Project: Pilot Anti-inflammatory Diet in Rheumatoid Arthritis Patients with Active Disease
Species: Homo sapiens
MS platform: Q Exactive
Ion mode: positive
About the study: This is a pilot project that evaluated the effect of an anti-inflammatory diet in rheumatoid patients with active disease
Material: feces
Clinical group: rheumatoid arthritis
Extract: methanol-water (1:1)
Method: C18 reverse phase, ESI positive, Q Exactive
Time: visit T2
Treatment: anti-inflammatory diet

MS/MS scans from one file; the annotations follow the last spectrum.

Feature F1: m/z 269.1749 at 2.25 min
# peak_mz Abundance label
81.071 250 C6H9+
93.070 228 C7H9+
95.086 246 C7H11+
107.086 261 C8H11+
109.102 177 C8H13+
133.101 228 C10H13+
135.081 353 C9H11O+
145.101 127 C11H13+
147.117 169 C11H15+
151.112 303 C10H15O+
163.148 143 C12H19+
173.133 233 C13H17+ (loss of C2H8O4)
175.112 173 C12H15O+ (loss of C3H10O3)
179.107 353 C11H15O2+ (loss of C4H10O2)
187.148 201 C14H19+ (loss of CH6O4)
191.143 332 C13H19O+ (loss of C2H6O3)
193.122 296 C12H17O2+ (loss of C3H8O2)
205.159 175 C14H21O+ (loss of CH2O2 + H2O)
215.143 268 C15H19O+ (loss of 3 H2O)
233.154 575 C15H21O2+ (loss of 2 H2O)
251.165 278 C15H23O3+ (loss of H2O)
269.175 1000 C15H25O4+ precursor
Feature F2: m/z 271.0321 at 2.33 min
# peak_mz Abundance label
68.050 42
92.050 156 C6H6N+ (*c1ccc(N)cc1)
108.045 360 C6H6NO+
156.011 1000 C6H6NO2S+ (*S(=O)(=O)c1ccc(N)cc1)
271.032 109 C9H11N4O2S2+ precursor
Feature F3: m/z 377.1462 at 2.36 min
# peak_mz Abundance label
57.034 58 C3H5O+
69.034 110 C4H5O+
99.045 75 C5H7O2+
172.087 81 C10H10N3+
216.077 53 C11H10N3O2+
243.088 977
359.135 58 C17H19N4O5+ (loss of H2O)
377.146 1000 C17H21N4O6+ precursor
Feature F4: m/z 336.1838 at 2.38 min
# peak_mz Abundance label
102.092 63 C5H12NO+ (*CN(CC)CCO)
158.154 240 C9H20NO+ (*C(C)CCCN(CC)CCO)
179.037 45 C9H8ClN2+ (*Nc1ccnc2cc(Cl)ccc12)
247.100 1000 C14H16ClN2+ (*CCCC(C)Nc1ccnc2cc(Cl)ccc12)
336.184 514 C18H27ClN3O+ precursor
Feature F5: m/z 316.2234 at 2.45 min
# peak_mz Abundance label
70.066 44 C4H8N+
86.097 908 C5H12N+
157.134 1000 C8H17N2O+
185.129 270 C9H17N2O2+
Feature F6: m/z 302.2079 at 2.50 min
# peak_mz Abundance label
75.056 42 C2H7N2O+
86.097 1000 C5H12N+
132.102 159 C6H14NO2+
143.118 649 C7H15N2O+
171.113 203 C8H15N2O2+
189.124 84 C8H17N2O3+
Feature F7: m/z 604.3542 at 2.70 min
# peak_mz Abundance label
69.034 113 C4H5O+
70.066 50
73.029 41 C3H5O2+
83.050 65 C5H7O+
86.097 101
87.045 322 C4H7O2+
89.060 1000 C4H9O2+
99.045 278 C5H7O2+
111.044 146 C6H7O2+
125.060 89 C7H9O2+
131.071 51 C6H11O3+
133.086 530 C6H13O3+
137.060 49 C8H9O2+
155.070 195 C8H11O3+
173.081 55 C8H13O4+
177.112 98 C8H17O4+
199.096 56 C10H15O4+
305.160 47 C14H25O7+
Feature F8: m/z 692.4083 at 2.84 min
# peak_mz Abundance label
69.034 183 C4H5O+
70.066 161
72.082 49
73.029 73 C3H5O2+
83.050 60 C5H7O+
84.081 49
86.097 120
87.045 398 C4H7O2+
89.060 1000 C4H9O2+
95.049 49 C6H7O+
99.045 290 C5H7O2+
111.045 219 C6H7O2+
113.060 58 C6H9O2+
120.081 55
125.060 54 C7H9O2+
129.103 45
131.070 46 C6H11O3+
133.086 549 C6H13O3+
137.059 48
155.071 163 C8H11O3+
173.081 59 C8H13O4+
177.113 101 C8H17O4+
Feature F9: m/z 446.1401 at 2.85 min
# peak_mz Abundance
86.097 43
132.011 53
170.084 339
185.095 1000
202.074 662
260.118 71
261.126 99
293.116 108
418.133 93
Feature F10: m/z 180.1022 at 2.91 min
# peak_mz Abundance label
108.081 6 C7H10N+ (loss of C3H4O2)
110.097 15 C7H12N+ (loss of C3H2O2)
120.081 109 C8H10N+ (loss of C2H4O2)
121.089 87 C8H11N+•
134.097 17 C9H12N+ (loss of CH2O2)
136.112 32 C9H14N+ (loss of CO2)
138.091 143 C8H12NO+ (loss of C2H2O)
152.072 6 C8H10NO2+ (loss of C2H4)
152.107 7 C9H14NO+ (loss of CO)
162.055 10
162.091 52 C10H12NO+ (loss of H2O)
180.102 1000 C10H14NO2+ precursor
Feature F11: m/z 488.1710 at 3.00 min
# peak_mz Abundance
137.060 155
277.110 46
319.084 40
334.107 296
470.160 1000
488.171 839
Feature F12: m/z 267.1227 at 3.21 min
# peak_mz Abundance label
55.019 180 C3H3O+
73.029 89 C3H5O2+
101.024 364 C4H5O3+
107.086 127 C8H11+
121.065 74 C8H9O+
145.101 83 C11H13+
149.096 854 C10H13O+
161.096 81 C11H13O+
163.112 120 C11H15O+
165.055 219 C9H9O3+
175.111 77 C12H15O+ (loss of C2H4O4)
185.096 128 C13H13O+ (loss of CH6O4)
189.091 322 C12H13O2+ (loss of C2H6O3)
193.049 83 C10H9O4+ (loss of C4H10O)
203.107 989 C13H15O2+ (loss of CH2O2 + H2O)
205.123 89 C13H17O2+ (loss of CH2O3)
207.102 228 C12H15O3+ (loss of C2H4O2)
211.060 150 C10H11O5+ (loss of C4H8)
221.117 453 C13H17O3+ (loss of CH2O2)
231.102 523 C14H15O3+ (loss of 2 H2O)
249.112 332 C14H17O4+ (loss of H2O)
267.122 1000 C14H19O5+ precursor
Feature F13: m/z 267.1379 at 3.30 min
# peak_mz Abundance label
107.050 1000 C7H7O+
121.065 78 C8H9O+
133.065 320 C9H9O+
147.080 188 C10H11O+
159.081 149 C11H11O+
173.096 65 C12H13O+ (loss of C6H6O)
267.138 303 C18H19O2+ precursor
Feature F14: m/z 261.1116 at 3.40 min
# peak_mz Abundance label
105.070 238 C8H9+
113.060 41 C6H9O2+
121.065 90 C8H9O+
131.049 148 C9H7O+
132.057 122 C9H8O+•
145.065 56 C10H9O+
149.060 1000 C9H9O2+
243.102 75 C15H15O3+ (loss of H2O)
261.112 128 C15H17O4+ precursor
Feature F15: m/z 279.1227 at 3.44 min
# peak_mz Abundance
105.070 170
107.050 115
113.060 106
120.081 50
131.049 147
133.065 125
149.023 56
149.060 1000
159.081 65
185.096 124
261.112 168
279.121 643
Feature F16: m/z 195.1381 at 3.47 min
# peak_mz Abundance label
67.055 360 C5H7+
79.055 359 C6H7+
81.034 1000 C5H5O+
81.071 345 C6H9+
83.050 324 C5H7O+
91.055 248 C7H7+
93.070 470 C7H9+
95.050 148 C6H7O+
95.086 177 C7H11+
97.065 223 C6H9O+ (loss of C6H10O)
105.070 136 C8H9+ (loss of C4H10O2)
107.050 145 C7H7O+ (loss of C5H12O)
107.086 194 C8H11+ (loss of C4H8O2)
117.070 234 C9H9+ (loss of C3H10O2)
121.065 554 C8H9O+ (loss of C4H10O)
121.101 169 C9H13+ (loss of C3H6O2)
131.086 235 C10H11+ (loss of C2H8O2)
133.101 176 C10H13+ (loss of C2H6O2)
135.117 233 C10H15+ (loss of C2H4O2)
154.050 206
159.117 171 C12H15+ (loss of 2 H2O)
195.138 571 C12H19O2+ precursor
Feature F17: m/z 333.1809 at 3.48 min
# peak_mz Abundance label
120.081 48 C8H10N+
162.091 51 C10H12NO+
228.125 41
243.149 51 C15H19N2O+ (loss of C3H6O3)
245.128 84 C14H17N2O2+ (loss of C4H8O2)
257.165 1000 C16H21N2O+ (loss of C2H4O3)
260.151 68
286.132 40
301.155 266 C17H21N2O3+ (loss of CH4O)
302.163 117 C17H22N2O3+•
333.181 554 C18H25N2O4+ precursor
Feature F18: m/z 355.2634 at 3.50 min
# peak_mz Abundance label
81.071 67 C6H9+
93.070 80 C7H9+
95.086 70 C7H11+
105.070 82 C8H9+
107.086 89 C8H11+
119.086 65 C9H11+
121.102 83 C9H13+
133.101 69 C10H13+
137.060 454 C8H9O2+
145.102 102 C11H13+
147.117 84 C11H15+
159.117 95 C12H15+
161.133 60 C12H17+
163.076 121 C10H11O2+
173.132 75 C13H17+
177.054 99
213.164 118 C16H21+
241.195 58 C18H25+
319.242 74 C24H31+ (loss of 2 H2O)
337.144 88
337.252 193 C24H33O+ (loss of H2O)
355.263 1000 C24H35O2+ precursor
Feature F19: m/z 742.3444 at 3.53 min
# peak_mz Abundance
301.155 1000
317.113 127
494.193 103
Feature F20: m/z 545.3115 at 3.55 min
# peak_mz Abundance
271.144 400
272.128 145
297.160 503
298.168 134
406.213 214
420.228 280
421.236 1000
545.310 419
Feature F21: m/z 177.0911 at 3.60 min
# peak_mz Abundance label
89.039 55 C7H5+ (loss of C4H8O2)
107.050 58 C7H7O+ (loss of C4H6O)
117.034 206 C8H5O+ (loss of C3H8O)
117.070 255 C9H9+ (loss of C2H4O2)
145.028 716
145.065 830 C10H9O+ (loss of CH4O)
149.060 104 C9H9O2+ (loss of C2H4)
177.091 1000 C11H13O2+ precursor
Feature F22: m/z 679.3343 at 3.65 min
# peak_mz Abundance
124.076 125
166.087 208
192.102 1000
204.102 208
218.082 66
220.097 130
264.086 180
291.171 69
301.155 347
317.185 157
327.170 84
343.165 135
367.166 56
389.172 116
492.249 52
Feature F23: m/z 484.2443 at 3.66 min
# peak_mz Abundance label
152.071 100 C8H10NO2+
166.086 114 C9H12NO2+
180.102 204 C10H14NO2+
194.081 49 C10H12NO3+
271.144 71 C16H19N2O2+
303.170 70 C17H23N2O3+
331.165 296 C18H23N2O4+
359.160 1000 C19H23N2O5+
Feature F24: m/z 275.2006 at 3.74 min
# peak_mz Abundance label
67.055 116 C5H7+
79.055 107 C6H7+
81.071 126 C6H9+
91.055 181 C7H7+
93.070 122 C7H9+
95.086 97 C7H11+
105.070 135 C8H9+
107.086 83 C8H11+
119.086 210 C9H11+
121.101 120 C9H13+
131.086 118 C10H11+
133.101 247 C10H13+
135.081 95 C9H11O+
145.101 135 C11H13+
147.117 202 C11H15+
149.096 96 C10H13O+
159.117 93 C12H15+
161.133 74 C12H17+
173.133 86 C13H17+
239.179 71
257.190 130 C18H25O+ (loss of H2O)
275.201 1000 C18H27O2+ precursor
Feature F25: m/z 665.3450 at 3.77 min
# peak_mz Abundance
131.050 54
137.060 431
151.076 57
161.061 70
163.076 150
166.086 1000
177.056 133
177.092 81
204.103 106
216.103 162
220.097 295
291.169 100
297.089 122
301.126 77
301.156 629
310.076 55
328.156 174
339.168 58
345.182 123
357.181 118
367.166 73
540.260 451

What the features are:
F1 (269.1749): Likely formula C15H24O4 ([M+H]+, ion C15H25O4+).
Possible structures for C15H24O4 [M+H]+ (probability): Deoxydihydro-artemisinin, CC1CCC2C(C)C(O)OC3OC4(C)CCC1C32O4 (10%) | CC1CCC2C(C)COC3OC4(C)CCC1C32OO4 (3%) | not listed (87%)
F2 (271.0321): Neutral formula C9H10N4O2S2 ([M+H]+); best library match sulfamethizole, SMILES Cc1nnc(NS(=O)(=O)c2ccc(N)cc2)s1. Class: Benzenoids > Benzene and substituted derivatives.
F3 (377.1462): Level 2: Riboflavin | C17H20N4O6 | [M+H]+ | Cc1cc2nc3c(=O)[nH]c(=O)nc-3n(CC(O)C(O)C(O)CO)c2cc1C. Class: Pteridines and derivatives.
F4 (336.1838): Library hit: Hydroxychloroquine; C18H26ClN3O; [M+H]+; CCN(CCO)CCCC(C)Nc1ccnc2cc(Cl)ccc12. Compound class: Organoheterocyclic compounds > Quinolines and derivatives.
F5 (316.2234): Likely formula C15H29N3O4 ([M+H]+, ion C15H30N3O4+).
Possible structures for C15H29N3O4 [M+H]+ (probability): Ala-Ile-Ile, CCC(C)C(NC(=O)C(NC(=O)C(C)N)C(C)CC)C(=O)O (8%) | Ala-Ile-Leu, CCC(C)C(NC(=O)C(C)N)C(=O)NC(CC(C)C)C(=O)O (6%) | Ala-Leu-Ile, CCC(C)C(NC(=O)C(CC(C)C)NC(=O)C(C)N)C(=O)O (5%) | Ala-Leu-Leu, CC(C)CC(NC(=O)C(CC(C)C)NC(=O)C(C)N)C(=O)O (3%) | not listed (78%)
F6 (302.2079): Likely formula C14H27N3O4 ([M+H]+, ion C14H28N3O4+).
Possible structures for C14H27N3O4 [M+H]+ (probability): Gly-Ile-Ile, CCC(C)C(NC(=O)C(NC(=O)CN)C(C)CC)C(=O)O (17%) | Gly-Leu-Ile, CCC(C)C(NC(=O)C(CC(C)C)NC(=O)CN)C(=O)O (5%) | Gly-Ile-Leu, CCC(C)C(NC(=O)CN)C(=O)NC(CC(C)C)C(=O)O (4%) | not listed (74%)
F7 (604.3542): Likely formula C26H50O14 ([M+NH4]+, ion C26H54NO14+).
F8 (692.4083): Likely formula C30H58O16 ([M+NH4]+, ion C30H62NO16+).
Possible structures for C30H58O16 [M+NH4]+ (probability): OCCOCCOCCOCCOCCOCCOC1COC2C(OCCOCCOCCOCCOCCOCCO)COC12 (in silico) (13%) | O=C(O)CCCCC(=O)OCCOCCOCCOCCOCCOCCOCCOCCOCCOCCOCCOCCO (5%) | O=C(CCCCC(=O)OCCOCCOCCOCCOCCOCCO)OCCOCCOCCOCCOCCOCCO (in silico) (3%) | not listed (79%)
F9 (446.1401): No confident match or formula.
F10 (180.1022): The ion is C10H14NO2+.
F11 (488.1710): Unassigned.
F12 (267.1227): Tentative composition C14H19O5+.
F13 (267.1379): The ion is C18H19O2+.
F14 (261.1116): The ion is C15H17O4+. Likely class: Prenol lipids.
F15 (279.1227): Not annotated.
F16 (195.1381): The ion is C12H19O2+.
F17 (333.1809): Likely formula C18H24N2O4 ([M+H]+, ion C18H25N2O4+).
F18 (355.2634): The ion is C24H35O2+.
F19 (742.3444): Not annotated.
F20 (545.3115): No confident match or formula.
F21 (177.0911): The ion is C11H13O2+.
F22 (679.3343): Not annotated.
F23 (484.2443): Likely formula C26H33N3O6 ([M+H]+, ion C26H34N3O6+). Likely class: Tetrapyrroles and derivatives.
F24 (275.2006): The ion is C18H27O2+. Likely class: Fatty Acyls.
F25 (665.3450): Unassigned.
